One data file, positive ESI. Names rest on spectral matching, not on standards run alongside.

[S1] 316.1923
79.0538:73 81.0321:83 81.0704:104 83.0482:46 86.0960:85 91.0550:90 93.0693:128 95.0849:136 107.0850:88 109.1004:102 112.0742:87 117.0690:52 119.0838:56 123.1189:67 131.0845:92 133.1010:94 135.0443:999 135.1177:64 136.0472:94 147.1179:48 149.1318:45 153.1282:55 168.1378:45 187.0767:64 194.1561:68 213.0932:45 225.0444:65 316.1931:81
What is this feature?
Ion formula C19H26NO3+; adduct and structure open. tR 314 s.
Peaks: 79.0538 C6H7+ | 81.0704 C6H9+ | 83.0482 C5H7O+ | 86.0960 C5H12N+ | 91.0550 C7H7+ | 93.0693 C7H9+ | 95.0849 C7H11+ | 107.0850 C8H11+ | 109.1004 C8H13+ | 117.0690 C9H9+ | 133.1010 C10H13+ | 135.0443 C8H7O2+ | 135.1177 C10H15+ | 147.1179 C11H15+ | 149.1318 C11H17+ | 153.1282 C10H17O+ | 168.1378 C10H18NO+ | 316.1931 C19H26NO3+ (precursor)

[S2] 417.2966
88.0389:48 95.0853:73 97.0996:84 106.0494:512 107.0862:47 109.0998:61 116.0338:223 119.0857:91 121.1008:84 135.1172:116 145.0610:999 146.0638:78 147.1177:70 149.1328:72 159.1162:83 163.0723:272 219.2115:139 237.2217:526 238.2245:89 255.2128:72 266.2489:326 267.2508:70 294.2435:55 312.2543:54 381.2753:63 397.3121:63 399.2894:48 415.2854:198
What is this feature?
C21H41N2O6+; most likely C21H40N2O6 as [M+H]+. No structure assigned. tR 318 s.
Possible structures for C21H40N2O6 [M+H]+ (probability): CCCCCCCCCCCCCC(O)CC(=O)NCC(=O)NC(CO)C(=O)O (in silico) (13%) | CC(C)CCCCCCCCCCC(O)CC(=O)NCC(=O)NC(CO)C(=O)O (in silico) (7%) | none of these (80%)
Peaks: 88.0389 C3H6NO2+ | 95.0853 C7H11+ | 106.0494 C3H8NO3+ | 107.0862 C8H11+ | 116.0338 C4H6NO3+ | 119.0857 C9H11+ | 121.1008 C9H13+ | 135.1172 C10H15+ | 145.0610 C5H9N2O3+ | 147.1177 C11H15+ | 149.1328 C11H17+ | 159.1162 C12H15+ | 163.0723 C5H11N2O4+ | 219.2115 C16H27+ | 237.2217 C16H29O+ | 266.2489 C17H32NO+ | 294.2435 C18H32NO2+ | 312.2543 C18H34NO3+ | 381.2753 C21H37N2O4+ (2 H2O lost)

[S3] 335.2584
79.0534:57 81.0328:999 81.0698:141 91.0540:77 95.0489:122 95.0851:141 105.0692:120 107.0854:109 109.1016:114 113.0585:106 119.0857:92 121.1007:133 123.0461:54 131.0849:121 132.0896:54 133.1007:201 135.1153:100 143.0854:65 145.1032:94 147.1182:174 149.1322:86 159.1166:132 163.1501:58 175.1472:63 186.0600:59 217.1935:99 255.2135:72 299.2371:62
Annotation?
Ion formula C21H35O3+; adduct and structure open. tR 320 s.
Peaks: 79.0534 C6H7+ | 81.0328 C5H5O+ | 81.0698 C6H9+ | 91.0540 C7H7+ | 95.0489 C6H7O+ | 95.0851 C7H11+ | 105.0692 C8H9+ | 107.0854 C8H11+ | 109.1016 C8H13+ | 119.0857 C9H11+ | 121.1007 C9H13+ | 131.0849 C10H11+ | 133.1007 C10H13+ | 143.0854 C11H11+ | 149.1322 C11H17+ | 159.1166 C12H15+ | 175.1472 C13H19+ | 299.2371 C21H31O+ (2 H2O lost)

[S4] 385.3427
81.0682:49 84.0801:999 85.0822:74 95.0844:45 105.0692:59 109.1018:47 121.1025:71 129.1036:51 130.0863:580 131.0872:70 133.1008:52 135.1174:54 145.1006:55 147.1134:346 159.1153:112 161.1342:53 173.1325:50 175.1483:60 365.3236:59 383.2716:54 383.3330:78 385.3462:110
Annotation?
Tentative: Lys-C16:0 (C22H44N2O3, [M+H]+), C(CCCCC)CCCCCCCCCC(=O)NC(CCCCN)C(=O)O, or a close isomer. Branching and double-bond position are not determined by this spectrum. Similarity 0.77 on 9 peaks. tR 321 s.
Peaks: 84.0801 C5H10N+ | 109.1018 C8H13+ | 130.0863 C6H12NO2+ | 147.1134 C6H15N2O2+ | 385.3462 C22H45N2O3+ (precursor)

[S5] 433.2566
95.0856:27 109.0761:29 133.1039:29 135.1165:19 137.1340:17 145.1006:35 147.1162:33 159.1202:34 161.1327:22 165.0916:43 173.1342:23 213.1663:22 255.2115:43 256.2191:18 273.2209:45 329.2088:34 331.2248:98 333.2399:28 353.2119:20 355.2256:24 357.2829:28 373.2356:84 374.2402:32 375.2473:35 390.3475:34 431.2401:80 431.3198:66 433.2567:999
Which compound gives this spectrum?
C23H38NaO6+; most likely C23H38O6 as [M+Na]+. No structure assigned. tR 325 s.
Peaks: 95.0856 C7H11+ | 135.1165 C10H15+ | 145.1006 C11H13+ | 147.1162 C11H15+ | 161.1327 C12H17+ | 165.0916 C10H13O2+ | 255.2115 C19H27+ | 256.2191 C19H28+• | 273.2209 C19H29O+ | 329.2088 C19H30NaO3+ | 331.2248 C19H32NaO3+ | 333.2399 C19H34NaO3+ | 373.2356 C21H34NaO4+ (C2H4O2 lost) | 433.2567 C23H38NaO6+ (precursor)

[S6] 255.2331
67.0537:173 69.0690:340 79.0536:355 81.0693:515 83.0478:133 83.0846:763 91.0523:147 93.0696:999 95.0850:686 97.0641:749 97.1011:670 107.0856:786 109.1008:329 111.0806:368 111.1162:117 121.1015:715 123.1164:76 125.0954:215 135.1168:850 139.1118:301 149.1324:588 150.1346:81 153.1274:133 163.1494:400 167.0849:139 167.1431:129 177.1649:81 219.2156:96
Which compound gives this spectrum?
Ion formula C16H31O2+; adduct and structure open. tR 327 s.
Peaks: 67.0537 C5H7+ | 69.0690 C5H9+ | 79.0536 C6H7+ | 81.0693 C6H9+ | 83.0846 C6H11+ | 93.0696 C7H9+ | 95.0850 C7H11+ | 97.0641 C6H9O+ | 97.1011 C7H13+ | 107.0856 C8H11+ | 109.1008 C8H13+ | 111.0806 C7H11O+ | 111.1162 C8H15+ | 121.1015 C9H13+ | 123.1164 C9H15+ | 125.0954 C8H13O+ | 135.1168 C10H15+ | 139.1118 C9H15O+ | 153.1274 C10H17O+ | 167.1431 C11H19O+ (C5H12O lost) | 177.1649 C13H21+ (C3H10O2 lost)

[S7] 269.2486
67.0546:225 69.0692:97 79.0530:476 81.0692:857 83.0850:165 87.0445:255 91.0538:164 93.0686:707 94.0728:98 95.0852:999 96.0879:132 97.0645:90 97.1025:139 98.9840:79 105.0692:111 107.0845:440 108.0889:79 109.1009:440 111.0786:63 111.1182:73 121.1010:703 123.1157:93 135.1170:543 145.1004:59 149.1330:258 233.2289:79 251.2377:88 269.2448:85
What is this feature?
Ion formula C17H33O2+; adduct and structure open. tR 327 s.
Peaks: 67.0546 C5H7+ | 69.0692 C5H9+ | 81.0692 C6H9+ | 83.0850 C6H11+ | 87.0445 C4H7O2+ | 91.0538 C7H7+ | 95.0852 C7H11+ | 97.0645 C6H9O+ | 105.0692 C8H9+ | 109.1009 C8H13+ | 121.1010 C9H13+ | 135.1170 C10H15+ | 251.2377 C17H31O+ (H2O lost) | 269.2448 C17H33O2+ (precursor)

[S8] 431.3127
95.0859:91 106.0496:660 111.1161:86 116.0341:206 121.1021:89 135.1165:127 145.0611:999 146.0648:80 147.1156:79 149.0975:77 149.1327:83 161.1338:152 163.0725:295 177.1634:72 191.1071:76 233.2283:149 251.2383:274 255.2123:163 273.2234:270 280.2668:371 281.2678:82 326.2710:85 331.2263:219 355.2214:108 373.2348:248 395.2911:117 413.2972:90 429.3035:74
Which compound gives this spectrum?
C22H43N2O6+; most likely C22H42N2O6 as [M+H]+. No structure assigned. Class: Carboxylic acids and derivatives. tR 332 s.
Possible structures for C22H42N2O6 [M+H]+ (probability): N-3-hydroxy-13-methyl-hexadecanoyl glycyl-serine, CC(C)CCCCCCCCCCCC(O)CC(=O)NCC(=O)NC(CO)C(=O)O (30%) | CCCCCCCCCCCCCCC(O)CC(=O)NCC(=O)NC(CO)C(=O)O (in silico) (5%) | none of these (65%)
Peaks: 95.0859 C7H11+ | 106.0496 C3H8NO3+ | 111.1161 C8H15+ | 116.0341 C4H6NO3+ | 121.1021 C9H13+ | 135.1165 C10H15+ | 145.0611 C5H9N2O3+ | 149.1327 C11H17+ | 177.1634 C13H21+ | 191.1071 C12H15O2+ | 251.2383 C17H31O+ | 255.2123 C19H27+ | 326.2710 C19H36NO3+ | 331.2263 C21H31O3+ | 373.2348 C18H33N2O6+ (C4H10 lost) | 395.2911 C22H39N2O4+ (2 H2O lost)

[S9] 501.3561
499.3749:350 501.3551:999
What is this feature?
Unknown. tR 339 s.

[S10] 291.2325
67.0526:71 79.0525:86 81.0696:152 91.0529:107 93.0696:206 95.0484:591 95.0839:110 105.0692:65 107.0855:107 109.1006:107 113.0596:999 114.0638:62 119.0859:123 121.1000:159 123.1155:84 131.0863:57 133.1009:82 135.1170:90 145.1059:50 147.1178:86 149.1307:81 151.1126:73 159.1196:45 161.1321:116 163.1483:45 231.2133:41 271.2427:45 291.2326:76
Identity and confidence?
Ion formula C19H31O2+; adduct and structure open. tR 339 s.
Peaks: 81.0696 C6H9+ | 93.0696 C7H9+ | 95.0484 C6H7O+ | 105.0692 C8H9+ | 107.0855 C8H11+ | 109.1006 C8H13+ | 113.0596 C6H9O2+ | 119.0859 C9H11+ | 131.0863 C10H11+ | 133.1009 C10H13+ | 135.1170 C10H15+ | 147.1178 C11H15+ | 151.1126 C10H15O+ | 161.1321 C12H17+ | 163.1483 C12H19+ | 291.2326 C19H31O2+ (precursor)

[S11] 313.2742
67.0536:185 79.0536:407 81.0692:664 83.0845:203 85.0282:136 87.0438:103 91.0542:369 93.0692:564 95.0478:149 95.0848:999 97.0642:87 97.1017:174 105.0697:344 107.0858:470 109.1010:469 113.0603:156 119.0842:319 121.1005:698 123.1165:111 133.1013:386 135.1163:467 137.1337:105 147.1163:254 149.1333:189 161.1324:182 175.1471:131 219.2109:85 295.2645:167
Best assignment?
C19H37O3+; most likely C19H36O3 as [M+H]+. No structure assigned. tR 343 s.
Peaks: 67.0536 C5H7+ | 79.0536 C6H7+ | 81.0692 C6H9+ | 85.0282 C4H5O2+ | 87.0438 C4H7O2+ | 91.0542 C7H7+ | 93.0692 C7H9+ | 95.0848 C7H11+ | 97.0642 C6H9O+ | 97.1017 C7H13+ | 105.0697 C8H9+ | 107.0858 C8H11+ | 109.1010 C8H13+ | 113.0603 C6H9O2+ | 121.1005 C9H13+ | 123.1165 C9H15+ | 133.1013 C10H13+ | 135.1163 C10H15+ | 147.1163 C11H15+ | 149.1333 C11H17+ | 161.1324 C12H17+ | 219.2109 C16H27+ (C3H10O3 lost) | 295.2645 C19H35O2+ (H2O lost)

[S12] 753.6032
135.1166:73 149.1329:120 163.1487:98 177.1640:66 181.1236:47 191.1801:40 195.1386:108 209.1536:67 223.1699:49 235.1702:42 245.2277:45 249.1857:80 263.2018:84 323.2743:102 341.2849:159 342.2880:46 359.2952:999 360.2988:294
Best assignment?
Ion formula C48H81O6+; adduct and structure open. tR 349 s.
Peaks: 135.1166 C10H15+ | 149.1329 C11H17+ | 163.1487 C12H19+ | 177.1640 C13H21+ | 191.1801 C14H23+ | 195.1386 C12H19O2+ | 209.1536 C13H21O2+ | 223.1699 C14H23O2+ | 235.1702 C15H23O2+ | 245.2277 C18H29+ | 249.1857 C16H25O2+ | 263.2018 C17H27O2+ | 323.2743 C24H35+ | 341.2849 C24H37O+ | 359.2952 C24H39O2+

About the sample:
Organism: Homo sapiens
Mass spectrometer: maXis
Sample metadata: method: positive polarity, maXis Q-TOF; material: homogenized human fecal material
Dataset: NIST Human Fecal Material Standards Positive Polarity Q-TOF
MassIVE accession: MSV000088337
